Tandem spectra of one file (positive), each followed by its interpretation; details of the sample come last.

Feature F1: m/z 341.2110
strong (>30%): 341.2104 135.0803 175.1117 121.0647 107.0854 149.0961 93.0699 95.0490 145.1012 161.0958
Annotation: Ion formula C22H29O3+; adduct and structure open. tR 5.5 min.

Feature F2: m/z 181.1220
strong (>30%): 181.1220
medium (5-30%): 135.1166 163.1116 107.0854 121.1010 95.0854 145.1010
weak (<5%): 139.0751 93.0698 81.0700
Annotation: Losses: H2O (water) to 163.1116, H4O2 (two waters) to 145.1010, C3H6O2 (methyl acetate or propionic acid) to 107.0854. C11H16O2, seen as [M+H]+. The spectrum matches Dihydroactinidiolide, O=C1C=C2C(C)(C)CCCC2(C)O1 (MSI level 2). tR 4.4 min.

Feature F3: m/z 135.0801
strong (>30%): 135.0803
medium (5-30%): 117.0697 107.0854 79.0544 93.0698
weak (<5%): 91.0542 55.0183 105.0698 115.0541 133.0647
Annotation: Ion formula C9H11O+; adduct and structure open. May be an in-source fragment. tR 5.2 min.

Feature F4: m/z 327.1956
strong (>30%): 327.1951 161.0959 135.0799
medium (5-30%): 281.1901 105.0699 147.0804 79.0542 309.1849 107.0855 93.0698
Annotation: Level 4: C21H27O3+. tR 4.5 min.

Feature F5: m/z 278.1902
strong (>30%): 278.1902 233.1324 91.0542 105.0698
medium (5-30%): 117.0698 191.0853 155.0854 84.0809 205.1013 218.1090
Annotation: Peaks explained: 233.1324 C18H17+, 91.0542 C7H7+. [M+H]+, C20H23N, CN(C)CCC=C1c2ccccc2CCc2ccccc21, Amitriptyline [level 2]. tR 4.4 min.

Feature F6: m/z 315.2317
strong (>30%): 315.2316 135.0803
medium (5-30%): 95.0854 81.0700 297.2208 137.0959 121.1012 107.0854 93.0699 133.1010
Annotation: Ion formula C21H31O2+; adduct and structure open. tR 5.4 min.

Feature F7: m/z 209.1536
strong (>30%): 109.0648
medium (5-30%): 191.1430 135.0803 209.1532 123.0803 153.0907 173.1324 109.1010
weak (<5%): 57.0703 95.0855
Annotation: C13H21O2+; most likely C13H20O2 as [M+H]+. No structure assigned. tR 3.8 min.

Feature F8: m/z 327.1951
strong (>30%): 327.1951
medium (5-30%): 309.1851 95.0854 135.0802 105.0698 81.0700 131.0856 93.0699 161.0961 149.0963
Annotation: Ion formula C21H27O3+; adduct and structure open. tR 4.9 min.

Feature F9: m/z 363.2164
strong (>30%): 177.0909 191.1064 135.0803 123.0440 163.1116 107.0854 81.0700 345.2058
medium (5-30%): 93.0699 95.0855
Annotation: Fragment formulas: 191.1064 C12H15O2+, 177.0909 C11H13O2+. C21H31O5+; most likely C21H30O5 as [M+H]+. No structure assigned. tR 5.0 min.

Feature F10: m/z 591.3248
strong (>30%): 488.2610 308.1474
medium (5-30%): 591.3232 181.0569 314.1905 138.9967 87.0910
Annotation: No annotation. tR 4.3 min.

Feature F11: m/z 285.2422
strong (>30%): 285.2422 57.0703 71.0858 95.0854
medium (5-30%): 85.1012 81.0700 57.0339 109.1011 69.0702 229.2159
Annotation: [M+H-H2O]+ of MG 14:0, C17H34O4; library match, given at the level the spectrum supports. tR 5.5 min.

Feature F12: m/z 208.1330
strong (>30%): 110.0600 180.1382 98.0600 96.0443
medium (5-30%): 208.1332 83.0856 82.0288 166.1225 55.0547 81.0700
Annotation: Main product ions: 180.1382 C11H18NO+, 110.0600 C6H8NO+, 98.0600 C5H8NO+, 96.0443 C5H6NO+. Ion formula C12H18NO2+; adduct and structure open. tR 5.5 min.

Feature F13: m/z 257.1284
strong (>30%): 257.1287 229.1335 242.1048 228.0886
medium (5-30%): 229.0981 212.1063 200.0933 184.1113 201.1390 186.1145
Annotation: Fragments: 229.1335 C14H17N2O+, 212.1063 C14H14NO+, 184.1113 C13H14N+. Ion formula C15H17N2O2+; adduct and structure open. tR 4.3 min.

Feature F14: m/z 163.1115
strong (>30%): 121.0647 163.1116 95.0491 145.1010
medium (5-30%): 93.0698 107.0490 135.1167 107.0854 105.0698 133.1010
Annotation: Fragment formulas: 145.1010 C11H13+, 121.0647 C8H9O+, 95.0491 C6H7O+. Ion formula C11H15O+; adduct and structure open. tR 5.2 min.

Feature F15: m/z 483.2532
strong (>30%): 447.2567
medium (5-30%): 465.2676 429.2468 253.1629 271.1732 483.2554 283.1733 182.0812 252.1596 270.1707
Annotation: Not annotated. tR 4.0 min.

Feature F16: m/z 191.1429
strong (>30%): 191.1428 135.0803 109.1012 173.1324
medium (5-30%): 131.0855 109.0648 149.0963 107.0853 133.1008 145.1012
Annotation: Ion formula C13H19O+; adduct and structure open. tR 3.8 min.

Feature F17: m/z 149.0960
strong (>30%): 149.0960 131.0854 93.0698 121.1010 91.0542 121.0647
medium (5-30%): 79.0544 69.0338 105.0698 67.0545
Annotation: Main product ions: 131.0854 C10H11+, 93.0698 C7H9+. Ion formula C10H13O+; adduct and structure open. tR 4.4 min.

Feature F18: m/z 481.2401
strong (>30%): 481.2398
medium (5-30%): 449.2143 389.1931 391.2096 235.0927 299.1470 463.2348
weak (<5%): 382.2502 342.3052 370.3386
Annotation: Unassigned. tR 4.2 min.

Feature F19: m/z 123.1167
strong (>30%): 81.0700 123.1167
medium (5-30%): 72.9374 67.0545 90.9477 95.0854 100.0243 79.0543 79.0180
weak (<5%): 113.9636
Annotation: Fragments: 95.0854 C7H11+, 81.0700 C6H9+, 67.0545 C5H7+. Ion formula C9H15+; adduct and structure open. tR 3.8 min.

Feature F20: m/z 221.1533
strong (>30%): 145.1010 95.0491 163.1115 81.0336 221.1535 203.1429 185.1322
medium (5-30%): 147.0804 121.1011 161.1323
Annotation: Assigned ions: 163.1115 C11H15O+, 145.1010 C11H13+, 95.0491 C6H7O+, 81.0336 C5H5O+. Ion formula C14H21O2+; adduct and structure open. tR 5.1 min.

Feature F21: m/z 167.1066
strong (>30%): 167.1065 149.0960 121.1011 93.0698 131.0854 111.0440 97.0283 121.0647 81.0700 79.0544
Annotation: Ion formula C10H15O2+; adduct and structure open. tR 4.4 min.

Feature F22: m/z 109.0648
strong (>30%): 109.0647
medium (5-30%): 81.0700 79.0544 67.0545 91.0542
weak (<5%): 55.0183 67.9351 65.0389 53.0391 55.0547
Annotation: Ion formula C7H9O+; adduct and structure open. tR 3.8 min.

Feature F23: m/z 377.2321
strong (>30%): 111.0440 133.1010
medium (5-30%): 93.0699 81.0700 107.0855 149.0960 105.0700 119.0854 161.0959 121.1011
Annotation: Assigned ions: 111.0440 C6H7O2+, 107.0855 C8H11+, 93.0699 C7H9+, 81.0700 C6H9+. C22H33O5+; most likely C22H32O5 as [M+H]+. No structure assigned. tR 4.5 min.

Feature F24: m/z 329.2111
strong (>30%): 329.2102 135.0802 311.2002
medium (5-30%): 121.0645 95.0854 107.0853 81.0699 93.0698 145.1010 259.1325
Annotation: Main product ions: 311.2002 C21H27O2+, 135.0802 C9H11O+, 121.0645 C8H9O+, 107.0853 C8H11+, 95.0854 C7H11+, 81.0699 C6H9+. Ion formula C21H29O3+; adduct and structure open. tR 5.1 min.

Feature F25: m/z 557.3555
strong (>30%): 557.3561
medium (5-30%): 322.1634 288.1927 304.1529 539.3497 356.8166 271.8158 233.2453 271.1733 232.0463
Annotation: Not annotated. tR 5.0 min.

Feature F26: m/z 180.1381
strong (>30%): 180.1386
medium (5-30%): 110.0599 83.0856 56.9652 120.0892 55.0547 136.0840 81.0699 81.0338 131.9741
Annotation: Ion formula C11H18NO+; adduct and structure open. tR 5.5 min.

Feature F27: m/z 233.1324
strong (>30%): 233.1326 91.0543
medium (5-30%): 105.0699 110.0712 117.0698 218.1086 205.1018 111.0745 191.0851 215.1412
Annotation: Ion formula C18H17+; adduct and structure open. tR 4.5 min.
Structure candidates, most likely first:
C=CC=C1c2ccccc2CCc2ccccc21 as [M+H]+ (0.11)
OCCC=C1c2ccccc2CCc2ccccc21 as [M+H-H2O]+ (0.03)
other (0.86)

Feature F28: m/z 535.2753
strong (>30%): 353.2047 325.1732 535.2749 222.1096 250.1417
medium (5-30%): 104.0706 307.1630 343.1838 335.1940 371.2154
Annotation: No annotation. tR 4.5 min.

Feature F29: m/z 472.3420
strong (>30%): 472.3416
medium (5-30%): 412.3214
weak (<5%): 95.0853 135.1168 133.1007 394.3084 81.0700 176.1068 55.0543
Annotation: Ion formula C29H46NO4+; adduct and structure open. Class: Steroids and steroid derivatives. tR 4.3 min.

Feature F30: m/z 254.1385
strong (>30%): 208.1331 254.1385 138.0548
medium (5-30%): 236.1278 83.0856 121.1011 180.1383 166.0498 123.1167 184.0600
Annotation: C13H20NO4+; most likely C13H19NO4 as [M+H]+. No structure assigned. tR 5.3 min.

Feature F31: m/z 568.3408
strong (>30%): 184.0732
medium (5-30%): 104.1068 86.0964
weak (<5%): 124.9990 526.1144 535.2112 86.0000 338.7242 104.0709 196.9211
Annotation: Fragments: 184.0732 C5H15NO4P+, 104.1068 C5H14NO+. Level 3: LPC 22:6 | C30H50NO7P | [M+H]+. tR 5.2 min.

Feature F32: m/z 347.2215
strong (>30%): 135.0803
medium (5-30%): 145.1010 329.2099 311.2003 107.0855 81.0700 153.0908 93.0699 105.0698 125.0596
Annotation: Ion formula C21H31O4+; adduct and structure open. tR 5.3 min.

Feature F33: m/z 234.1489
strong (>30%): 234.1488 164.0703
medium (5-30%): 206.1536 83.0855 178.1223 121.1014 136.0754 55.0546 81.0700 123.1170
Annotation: Ion formula C14H20NO2+; adduct and structure open. tR 5.2 min.

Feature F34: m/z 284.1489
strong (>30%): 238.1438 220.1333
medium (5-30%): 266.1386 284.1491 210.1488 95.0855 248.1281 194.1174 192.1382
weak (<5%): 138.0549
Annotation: C14H22NO5+; most likely C14H21NO5 as [M+H]+. No structure assigned. tR 5.2 min.
Structure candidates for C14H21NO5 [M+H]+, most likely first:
CCCCCCC1=C(C)C(=O)N(C(CO)C(=O)O)C1=O (0.35)
other (0.65)

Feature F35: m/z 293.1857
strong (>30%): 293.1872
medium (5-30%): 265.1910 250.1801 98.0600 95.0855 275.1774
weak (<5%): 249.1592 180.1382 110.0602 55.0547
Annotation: Ion formula probably C16H25N2O3+. tR 5.3 min.

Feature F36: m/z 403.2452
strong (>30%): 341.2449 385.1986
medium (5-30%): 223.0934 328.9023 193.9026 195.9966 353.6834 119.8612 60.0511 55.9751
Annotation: No confident match or formula. tR 4.8 min.

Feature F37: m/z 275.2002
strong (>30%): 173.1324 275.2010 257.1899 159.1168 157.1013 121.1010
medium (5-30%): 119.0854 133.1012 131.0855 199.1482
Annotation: Ion formula C18H27O2+; adduct and structure open. tR 5.5 min.

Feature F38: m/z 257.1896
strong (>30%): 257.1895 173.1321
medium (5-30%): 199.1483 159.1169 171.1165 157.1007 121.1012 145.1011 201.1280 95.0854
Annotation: Ion formula C18H25O+; adduct and structure open. tR 5.5 min.

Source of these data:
Source given for the study: environmental samples
Acquired on: Q Exactive
Sample: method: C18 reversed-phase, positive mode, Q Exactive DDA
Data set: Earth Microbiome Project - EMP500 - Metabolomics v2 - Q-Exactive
Tags: Earth Microbiome Project, Sequencing, Soil, Sediment, Animal, Water
